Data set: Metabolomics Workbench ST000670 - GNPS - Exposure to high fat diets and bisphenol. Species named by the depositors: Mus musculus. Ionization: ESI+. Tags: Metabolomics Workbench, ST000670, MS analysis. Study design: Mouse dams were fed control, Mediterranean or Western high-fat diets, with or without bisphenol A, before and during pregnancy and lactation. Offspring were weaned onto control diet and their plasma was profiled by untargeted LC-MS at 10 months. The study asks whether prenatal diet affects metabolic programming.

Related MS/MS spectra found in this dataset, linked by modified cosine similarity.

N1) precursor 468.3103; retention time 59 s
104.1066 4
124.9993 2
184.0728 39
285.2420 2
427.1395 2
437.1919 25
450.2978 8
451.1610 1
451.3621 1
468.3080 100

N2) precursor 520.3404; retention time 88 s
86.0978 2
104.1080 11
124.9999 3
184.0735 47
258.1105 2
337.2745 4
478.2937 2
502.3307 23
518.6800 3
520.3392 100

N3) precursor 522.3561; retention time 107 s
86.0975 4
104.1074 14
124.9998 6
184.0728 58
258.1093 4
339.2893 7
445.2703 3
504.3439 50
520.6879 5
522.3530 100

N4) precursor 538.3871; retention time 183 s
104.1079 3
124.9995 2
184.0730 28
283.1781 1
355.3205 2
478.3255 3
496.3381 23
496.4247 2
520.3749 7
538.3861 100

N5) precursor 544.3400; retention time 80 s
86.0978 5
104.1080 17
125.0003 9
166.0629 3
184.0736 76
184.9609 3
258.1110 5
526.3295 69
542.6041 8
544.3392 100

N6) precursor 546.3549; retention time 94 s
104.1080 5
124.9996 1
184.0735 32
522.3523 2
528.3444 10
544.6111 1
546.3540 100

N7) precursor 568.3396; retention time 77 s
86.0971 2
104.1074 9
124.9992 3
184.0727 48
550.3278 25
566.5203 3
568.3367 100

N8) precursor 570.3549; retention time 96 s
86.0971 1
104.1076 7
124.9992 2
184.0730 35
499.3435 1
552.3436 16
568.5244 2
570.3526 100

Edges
N7 = N2 +C4 (47.9992)
N8 = N7 +H2 (2.0153)
N7 = N5 +C2 (23.9996)
N7 = N1 +C8H4 (100.0293)
N3 = N2 +H2 (2.0157)
N6 = N2 +C2H2 (26.0145)
N4 = N2 +CH6 (18.0467)

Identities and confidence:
N7: Level 3: LPC 22:6 | C30H50NO7P | [M+H]+. Double-bond position and branching are not determined.
N2: LPC 18:2, C26H50NO7P, [M+H]+; lysophosphatidylcholine by its class-specific fragments.
N8: Lipid: LPC 22:5 (C30H52NO7P, [M+H]+).
N5: [M+H]+ of LPC 20:4, C28H50NO7P (rule-based lipid annotation). Double-bond position and branching are not determined.
N1: lysophosphatidylcholine; LPC 14:0; C22H46NO7P; [M+H]+. The spectrum gives chain length, not branching or attachment site.
N3: Fragments are those of a lysophosphatidylcholine. Mass fits LPC 18:1, C26H52NO7P, as [M+H]+. The chain is known only by its carbons and double bonds.
N6: Level 3: LPC 20:3 | C28H52NO7P | [M+H]+. Double-bond position and branching are not determined.
N4: lysophosphatidylcholine; LPC 19:0; C27H56NO7P; [M+H]+. The spectrum gives chain length, not branching or attachment site.
